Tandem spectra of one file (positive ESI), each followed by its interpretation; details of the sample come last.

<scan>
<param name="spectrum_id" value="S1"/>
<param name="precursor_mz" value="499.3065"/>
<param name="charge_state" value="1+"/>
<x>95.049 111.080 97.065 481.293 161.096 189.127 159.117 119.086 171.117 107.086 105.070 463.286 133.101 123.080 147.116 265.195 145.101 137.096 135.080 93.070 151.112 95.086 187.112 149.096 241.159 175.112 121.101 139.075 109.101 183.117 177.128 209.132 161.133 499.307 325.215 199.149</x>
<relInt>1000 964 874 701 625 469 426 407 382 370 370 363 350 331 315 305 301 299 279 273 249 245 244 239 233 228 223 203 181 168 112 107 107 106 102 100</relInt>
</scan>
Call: Composition C30H43O6+; not identified further. Likely class: Steroids and steroid derivatives. Confidence 1.00. Retention time: 214 s.
Peak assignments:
  m/z 499.307 C30H43O6+ (precursor)
  m/z 481.293 C30H41O5+ (loss of H2O)
  m/z 463.286 C30H39O4+ (loss of 2 H2O)
  m/z 325.215 C22H29O2+
  m/z 265.195 C20H25+
  m/z 241.159 C17H21O+
  m/z 209.132 C16H17+
  m/z 199.149 C15H19+
  m/z 189.127 C13H17O+
  m/z 187.112 C13H15O+
  m/z 183.117 C14H15+
  m/z 177.128 C12H17O+
  m/z 175.112 C12H15O+
  m/z 171.117 C13H15+
  m/z 161.133 C12H17+
  m/z 161.096 C11H13O+
  m/z 159.117 C12H15+
  m/z 151.112 C10H15O+
  m/z 149.096 C10H13O+
  m/z 147.116 C11H15+
  m/z 145.101 C11H13+
  m/z 139.075 C8H11O2+
  m/z 137.096 C9H13O+
  m/z 135.080 C9H11O+
  m/z 133.101 C10H13+
  m/z 123.080 C8H11O+
  m/z 121.101 C9H13+
  m/z 119.086 C9H11+
  m/z 111.080 C7H11O+
  m/z 109.101 C8H13+
  m/z 107.086 C8H11+
  m/z 105.070 C8H9+
  m/z 97.065 C6H9O+
  m/z 95.086 C7H11+
  m/z 95.049 C6H7O+
  m/z 93.070 C7H9+

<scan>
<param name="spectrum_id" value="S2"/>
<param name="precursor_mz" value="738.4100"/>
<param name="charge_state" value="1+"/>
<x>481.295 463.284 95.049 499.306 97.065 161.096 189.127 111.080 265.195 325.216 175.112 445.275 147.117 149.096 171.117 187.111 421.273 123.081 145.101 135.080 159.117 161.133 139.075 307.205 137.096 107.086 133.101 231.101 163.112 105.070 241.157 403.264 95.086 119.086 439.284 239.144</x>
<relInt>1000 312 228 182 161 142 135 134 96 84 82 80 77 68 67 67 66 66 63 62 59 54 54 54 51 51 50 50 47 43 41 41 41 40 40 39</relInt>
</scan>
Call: Formula C38H56O13, ion [M+NH4]+. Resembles Cucurbitacin B 2-O-beta-D-glucoside (CC(=O)OC(C)(C)C=CC(=O)C(C)(O)C1C(O)CC2(C)C3CC=C4C(CC(OC5OC(CO)C(O)C(O)C5O)C(=O)C4(C)C)C3(C)C(=O)CC12C) but not peak for peak; possibly an isomer. Compound class: Lipids and lipid-like molecules / Steroids and steroid derivatives. Retention time: 215 s.
Peak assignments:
  m/z 481.295 C30H41O5+
  m/z 421.273 C28H37O3+
  m/z 403.264 C28H35O2+
  m/z 325.216 C22H29O2+
  m/z 307.205 C22H27O+
  m/z 265.195 C20H25+
  m/z 231.101 C14H15O3+
  m/z 189.127 C13H17O+
  m/z 187.111 C13H15O+
  m/z 175.112 C12H15O+
  m/z 171.117 C13H15+
  m/z 163.112 C11H15O+
  m/z 161.133 C12H17+
  m/z 161.096 C11H13O+
  m/z 159.117 C12H15+
  m/z 149.096 C10H13O+
  m/z 147.117 C11H15+
  m/z 145.101 C11H13+
  m/z 139.075 C8H11O2+
  m/z 137.096 C9H13O+
  m/z 135.080 C9H11O+
  m/z 133.101 C10H13+
  m/z 123.081 C8H11O+
  m/z 119.086 C9H11+
  m/z 111.080 C7H11O+
  m/z 107.086 C8H11+
  m/z 97.065 C6H9O+
  m/z 95.086 C7H11+
  m/z 95.049 C6H7O+

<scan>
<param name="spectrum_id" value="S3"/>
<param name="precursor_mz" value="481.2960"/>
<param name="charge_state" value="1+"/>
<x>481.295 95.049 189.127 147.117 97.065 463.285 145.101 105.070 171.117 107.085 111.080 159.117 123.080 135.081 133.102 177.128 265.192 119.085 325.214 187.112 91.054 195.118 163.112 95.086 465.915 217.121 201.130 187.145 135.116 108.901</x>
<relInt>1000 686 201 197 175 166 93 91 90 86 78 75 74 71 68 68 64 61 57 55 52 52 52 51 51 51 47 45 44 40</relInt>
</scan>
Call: Composition C30H41O5+; not identified further. Likely class: Steroids and steroid derivatives. Confidence 1.00. Retention time: 215 s.
Peak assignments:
  m/z 481.295 C30H41O5+ (precursor)
  m/z 463.285 C30H39O4+ (loss of H2O)
  m/z 195.118 C15H15+
  m/z 189.127 C13H17O+
  m/z 187.112 C13H15O+
  m/z 177.128 C12H17O+
  m/z 171.117 C13H15+
  m/z 163.112 C11H15O+
  m/z 159.117 C12H15+
  m/z 147.117 C11H15+
  m/z 145.101 C11H13+
  m/z 135.116 C10H15+
  m/z 135.081 C9H11O+
  m/z 133.102 C10H13+
  m/z 123.080 C8H11O+
  m/z 119.085 C9H11+
  m/z 111.080 C7H11O+
  m/z 107.085 C8H11+
  m/z 105.070 C8H9+
  m/z 97.065 C6H9O+
  m/z 95.086 C7H11+
  m/z 95.049 C6H7O+
  m/z 91.054 C7H7+

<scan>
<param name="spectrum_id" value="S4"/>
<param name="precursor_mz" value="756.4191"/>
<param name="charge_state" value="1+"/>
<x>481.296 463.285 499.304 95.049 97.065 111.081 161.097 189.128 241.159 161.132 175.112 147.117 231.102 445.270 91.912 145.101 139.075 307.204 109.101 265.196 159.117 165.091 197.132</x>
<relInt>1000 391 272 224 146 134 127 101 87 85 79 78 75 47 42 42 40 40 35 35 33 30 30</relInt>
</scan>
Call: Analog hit: Cucurbitacin B 2-O-beta-D-glucoside | CC(=O)OC(C)(C)C=CC(=O)C(C)(O)C1C(O)CC2(C)C3CC=C4C(CC(OC5OC(CO)C(O)C(O)C5O)C(=O)C4(C)C)C3(C)C(=O)CC12C | [M+NH4]+ | delta +18.0106 | +H2O. (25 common, 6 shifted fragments) That gives C38H62NO14+. Treat the relationship as a lead only. Retention time: 218 s.
Peak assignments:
  m/z 499.304 C30H43O6+
  m/z 241.159 C17H21O+
  m/z 231.102 C14H15O3+
  m/z 197.132 C15H17+
  m/z 189.128 C13H17O+
  m/z 175.112 C12H15O+
  m/z 161.132 C12H17+
  m/z 161.097 C11H13O+
  m/z 159.117 C12H15+
  m/z 147.117 C11H15+
  m/z 145.101 C11H13+
  m/z 139.075 C8H11O2+
  m/z 111.081 C7H11O+
  m/z 109.101 C8H13+
  m/z 97.065 C6H9O+
  m/z 95.049 C6H7O+

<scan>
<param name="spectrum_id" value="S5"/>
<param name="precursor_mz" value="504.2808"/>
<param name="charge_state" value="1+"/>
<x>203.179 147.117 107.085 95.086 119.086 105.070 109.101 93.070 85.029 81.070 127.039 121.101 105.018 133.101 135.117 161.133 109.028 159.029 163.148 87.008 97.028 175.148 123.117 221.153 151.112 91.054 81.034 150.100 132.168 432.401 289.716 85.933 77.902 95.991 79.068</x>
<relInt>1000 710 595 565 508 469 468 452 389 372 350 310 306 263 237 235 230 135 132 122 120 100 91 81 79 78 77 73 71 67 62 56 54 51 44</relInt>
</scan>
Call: Likely formula C24H38O10 ([M+NH4]+, ion C24H42NO10+). Likely class: Prenol lipids. Confidence 0.99. Retention time: 220 s.
Peak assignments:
  m/z 221.153 C14H21O2+
  m/z 203.179 C15H23+
  m/z 175.148 C13H19+
  m/z 163.148 C12H19+
  m/z 161.133 C12H17+
  m/z 159.029 C6H7O5+
  m/z 151.112 C10H15O+
  m/z 147.117 C11H15+
  m/z 135.117 C10H15+
  m/z 133.101 C10H13+
  m/z 127.039 C6H7O3+
  m/z 123.117 C9H15+
  m/z 121.101 C9H13+
  m/z 119.086 C9H11+
  m/z 109.101 C8H13+
  m/z 109.028 C6H5O2+
  m/z 107.085 C8H11+
  m/z 105.070 C8H9+
  m/z 105.018 C3H5O4+
  m/z 97.028 C5H5O2+
  m/z 95.086 C7H11+
  m/z 93.070 C7H9+
  m/z 91.054 C7H7+
  m/z 87.008 C3H3O3+
  m/z 85.029 C4H5O2+
  m/z 81.070 C6H9+
  m/z 81.034 C5H5O+

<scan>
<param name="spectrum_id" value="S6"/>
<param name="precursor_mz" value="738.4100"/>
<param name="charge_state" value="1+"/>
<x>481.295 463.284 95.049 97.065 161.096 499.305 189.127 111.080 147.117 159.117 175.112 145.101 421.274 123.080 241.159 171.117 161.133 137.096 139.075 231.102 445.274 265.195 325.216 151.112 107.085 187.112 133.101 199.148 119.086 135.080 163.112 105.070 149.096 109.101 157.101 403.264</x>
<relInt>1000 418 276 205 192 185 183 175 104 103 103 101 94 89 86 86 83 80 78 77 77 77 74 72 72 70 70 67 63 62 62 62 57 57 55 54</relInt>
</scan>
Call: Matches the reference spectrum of Cucurbitacin B 2-O-beta-D-glucoside. Formula C38H56O13, ion [M+NH4]+, structure CC(=O)OC(C)(C)C=CC(=O)C(C)(O)C1C(O)CC2(C)C3CC=C4C(CC(OC5OC(CO)C(O)C(O)C5O)C(=O)C4(C)C)C3(C)C(=O)CC12C. Isomers are not excluded. Retention time: 220 s.
Peak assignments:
  m/z 481.295 C30H41O5+
  m/z 421.274 C28H37O3+
  m/z 403.264 C28H35O2+
  m/z 325.216 C22H29O2+
  m/z 265.195 C20H25+
  m/z 241.159 C17H21O+
  m/z 231.102 C14H15O3+
  m/z 199.148 C15H19+
  m/z 189.127 C13H17O+
  m/z 187.112 C13H15O+
  m/z 175.112 C12H15O+
  m/z 171.117 C13H15+
  m/z 163.112 C11H15O+
  m/z 161.133 C12H17+
  m/z 161.096 C11H13O+
  m/z 159.117 C12H15+
  m/z 157.101 C12H13+
  m/z 151.112 C10H15O+
  m/z 149.096 C10H13O+
  m/z 147.117 C11H15+
  m/z 145.101 C11H13+
  m/z 139.075 C8H11O2+
  m/z 137.096 C9H13O+
  m/z 135.080 C9H11O+
  m/z 133.101 C10H13+
  m/z 123.080 C8H11O+
  m/z 119.086 C9H11+
  m/z 111.080 C7H11O+
  m/z 109.101 C8H13+
  m/z 107.085 C8H11+
  m/z 97.065 C6H9O+
  m/z 95.049 C6H7O+

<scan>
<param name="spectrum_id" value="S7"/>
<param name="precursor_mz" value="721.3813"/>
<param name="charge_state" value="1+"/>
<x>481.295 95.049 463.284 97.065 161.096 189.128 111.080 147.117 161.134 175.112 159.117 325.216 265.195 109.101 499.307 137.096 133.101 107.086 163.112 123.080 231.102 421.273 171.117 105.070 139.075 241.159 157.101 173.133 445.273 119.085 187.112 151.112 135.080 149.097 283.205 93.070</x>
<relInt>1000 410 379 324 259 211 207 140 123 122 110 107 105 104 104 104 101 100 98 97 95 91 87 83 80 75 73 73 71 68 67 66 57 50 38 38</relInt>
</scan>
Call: Putatively Cucurbitacin B 2-O-beta-D-glucoside (C38H56O13, [M+H]+): CC(=O)OC(C)(C)C=CC(=O)C(C)(O)C1C(O)CC2(C)C3CC=C4C(CC(OC5OC(CO)C(O)C(O)C5O)C(=O)C4(C)C)C3(C)C(=O)CC12C Isomers are not excluded. Belongs to Steroids and steroid derivatives. Retention time: 220 s.
Peak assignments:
  m/z 499.307 C30H43O6+
  m/z 481.295 C30H41O5+
  m/z 463.284 C30H39O4+
  m/z 421.273 C28H37O3+
  m/z 325.216 C22H29O2+
  m/z 283.205 C20H27O+
  m/z 265.195 C20H25+
  m/z 231.102 C14H15O3+
  m/z 189.128 C13H17O+
  m/z 187.112 C13H15O+
  m/z 175.112 C12H15O+
  m/z 171.117 C13H15+
  m/z 163.112 C11H15O+
  m/z 161.096 C11H13O+
  m/z 159.117 C12H15+
  m/z 157.101 C12H13+
  m/z 151.112 C10H15O+
  m/z 149.097 C10H13O+
  m/z 147.117 C11H15+
  m/z 139.075 C8H11O2+
  m/z 137.096 C9H13O+
  m/z 135.080 C9H11O+
  m/z 133.101 C10H13+
  m/z 123.080 C8H11O+
  m/z 119.085 C9H11+
  m/z 111.080 C7H11O+
  m/z 109.101 C8H13+
  m/z 107.086 C8H11+
  m/z 105.070 C8H9+
  m/z 97.065 C6H9O+
  m/z 95.049 C6H7O+
  m/z 93.070 C7H9+

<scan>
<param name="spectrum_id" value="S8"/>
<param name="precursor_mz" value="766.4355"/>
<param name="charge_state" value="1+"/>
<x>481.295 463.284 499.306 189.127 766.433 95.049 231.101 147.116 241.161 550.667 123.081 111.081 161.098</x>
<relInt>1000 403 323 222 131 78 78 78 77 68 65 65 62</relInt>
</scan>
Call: Likely formula C40H60O13 ([M+NH4]+, ion C40H64NO13+). Confidence 0.95. Retention time: 224 s.
Peak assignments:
  m/z 766.433 C40H64NO13+ (precursor)
  m/z 499.306 C30H43O6+
  m/z 481.295 C30H41O5+
  m/z 231.101 C14H15O3+
  m/z 189.127 C13H17O+
  m/z 147.116 C11H15+
  m/z 123.081 C8H11O+
  m/z 111.081 C7H11O+
  m/z 95.049 C6H7O+

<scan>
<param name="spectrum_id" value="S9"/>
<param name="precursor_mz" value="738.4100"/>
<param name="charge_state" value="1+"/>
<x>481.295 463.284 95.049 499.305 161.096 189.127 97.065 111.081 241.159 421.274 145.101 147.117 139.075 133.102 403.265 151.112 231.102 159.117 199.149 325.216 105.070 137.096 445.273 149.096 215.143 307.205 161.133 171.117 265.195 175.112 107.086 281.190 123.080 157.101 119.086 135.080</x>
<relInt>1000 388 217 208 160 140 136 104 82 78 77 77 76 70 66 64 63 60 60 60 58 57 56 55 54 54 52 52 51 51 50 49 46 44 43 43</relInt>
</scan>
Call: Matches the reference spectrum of Cucurbitacin B 2-O-beta-D-glucoside. Formula C38H56O13, ion [M+NH4]+, structure CC(=O)OC(C)(C)C=CC(=O)C(C)(O)C1C(O)CC2(C)C3CC=C4C(CC(OC5OC(CO)C(O)C(O)C5O)C(=O)C4(C)C)C3(C)C(=O)CC12C. Isomers are not excluded. Retention time: 225 s.
Peak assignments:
  m/z 481.295 C30H41O5+
  m/z 421.274 C28H37O3+
  m/z 403.265 C28H35O2+
  m/z 325.216 C22H29O2+
  m/z 307.205 C22H27O+
  m/z 281.190 C20H25O+
  m/z 265.195 C20H25+
  m/z 241.159 C17H21O+
  m/z 231.102 C14H15O3+
  m/z 215.143 C15H19O+
  m/z 199.149 C15H19+
  m/z 189.127 C13H17O+
  m/z 175.112 C12H15O+
  m/z 171.117 C13H15+
  m/z 161.133 C12H17+
  m/z 161.096 C11H13O+
  m/z 159.117 C12H15+
  m/z 157.101 C12H13+
  m/z 151.112 C10H15O+
  m/z 149.096 C10H13O+
  m/z 147.117 C11H15+
  m/z 145.101 C11H13+
  m/z 139.075 C8H11O2+
  m/z 137.096 C9H13O+
  m/z 135.080 C9H11O+
  m/z 133.102 C10H13+
  m/z 123.080 C8H11O+
  m/z 119.086 C9H11+
  m/z 111.081 C7H11O+
  m/z 107.086 C8H11+
  m/z 97.065 C6H9O+
  m/z 95.049 C6H7O+

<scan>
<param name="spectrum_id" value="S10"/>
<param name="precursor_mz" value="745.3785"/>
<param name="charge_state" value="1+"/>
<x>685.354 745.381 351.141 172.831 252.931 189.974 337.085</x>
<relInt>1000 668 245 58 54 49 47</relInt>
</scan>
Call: Composition C38H58NaO13+; not identified further. Confidence 0.93. Retention time: 228 s.
Possible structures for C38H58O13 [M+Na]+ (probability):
  Arvenin II, CC(=O)OC(C)(C)CCC(=O)C(C)(O)C1C(O)CC2(C)C3CC=C4C(CC(OC5OC(CO)C(O)C(O)C5O)C(=O)C4(C)C)C3(C)C(=O)CC12C, p=32%
  CC(=O)OC1CC2(C)C3CC=C4C(CC(OC5OC(CO)C(O)C(O)C5O)C(=O)C4(C)C)C3(C)C(=O)CC2(C)C1C(C)(O)C(=O)CCC(C)(C)O (in silico), p=3%
  CC(=O)OC(C)(C)CCC(=O)C(C)(O)C1C(OC2OC(CO)C(O)C(O)C2O)CC2(C)C3CC=C4C(CC(O)C(=O)C4(C)C)C3(C)C(=O)CC12C (in silico), p=3%
  other, p=62%
Peak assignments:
  m/z 745.381 C38H58NaO13+ (precursor)
  m/z 685.354 C36H54NaO11+ (loss of C2H4O2)
  m/z 351.141 C16H24NaO7+

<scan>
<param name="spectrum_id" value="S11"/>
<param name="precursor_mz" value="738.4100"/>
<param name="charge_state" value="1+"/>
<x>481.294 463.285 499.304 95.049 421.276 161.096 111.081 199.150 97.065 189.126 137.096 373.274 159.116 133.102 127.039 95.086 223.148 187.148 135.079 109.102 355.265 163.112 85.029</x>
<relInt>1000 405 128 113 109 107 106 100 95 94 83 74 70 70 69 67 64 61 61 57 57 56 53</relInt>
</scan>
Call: Level 3: C38H56O13 | [M+NH4]+ | Cucurbitacin B 2-O-beta-D-glucoside or isomer | CC(=O)OC(C)(C)C=CC(=O)C(C)(O)C1C(O)CC2(C)C3CC=C4C(CC(OC5OC(CO)C(O)C(O)C5O)C(=O)C4(C)C)C3(C)C(=O)CC12C. Retention time: 230 s.
Peak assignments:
  m/z 499.304 C30H43O6+
  m/z 481.294 C30H41O5+
  m/z 163.112 C11H15O+
  m/z 161.096 C11H13O+
  m/z 111.081 C7H11O+
  m/z 97.065 C6H9O+
  m/z 95.049 C6H7O+

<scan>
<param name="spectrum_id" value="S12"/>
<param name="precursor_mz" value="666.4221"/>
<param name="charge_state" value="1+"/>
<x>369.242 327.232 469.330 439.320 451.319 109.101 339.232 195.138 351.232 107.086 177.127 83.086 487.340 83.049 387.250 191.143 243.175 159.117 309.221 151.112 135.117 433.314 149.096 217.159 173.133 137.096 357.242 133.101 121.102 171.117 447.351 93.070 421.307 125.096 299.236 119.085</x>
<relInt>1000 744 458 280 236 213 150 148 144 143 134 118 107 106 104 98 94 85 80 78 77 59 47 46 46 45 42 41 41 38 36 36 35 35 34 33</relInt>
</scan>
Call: Likely formula C36H56O10 ([M+NH4]+, ion C36H60NO10+). Confidence 0.91. Retention time: 233 s.
Peak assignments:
  m/z 487.340 C30H47O5+
  m/z 469.330 C30H45O4+
  m/z 439.320 C29H43O3+
  m/z 369.242 C24H33O3+
  m/z 357.242 C23H33O3+
  m/z 351.232 C24H31O2+
  m/z 339.232 C23H31O2+
  m/z 327.232 C22H31O2+
  m/z 309.221 C22H29O+
  m/z 243.175 C17H23O+
  m/z 217.159 C15H21O+
  m/z 195.138 C12H19O2+
  m/z 191.143 C13H19O+
  m/z 177.127 C12H17O+
  m/z 173.133 C13H17+
  m/z 159.117 C12H15+
  m/z 151.112 C10H15O+
  m/z 149.096 C10H13O+
  m/z 137.096 C9H13O+
  m/z 135.117 C10H15+
  m/z 133.101 C10H13+
  m/z 121.102 C9H13+
  m/z 109.101 C8H13+
  m/z 107.086 C8H11+
  m/z 83.086 C6H11+
  m/z 83.049 C5H7O+

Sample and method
Organism: Cucumis melo
Instrument: q-exactive
Sample: material: root; time: 45 days plant; treatment: untreated seeds (control)
Study: Bacterized plants 2 - control and 3610
Keywords: Bacillus, melon
MassIVE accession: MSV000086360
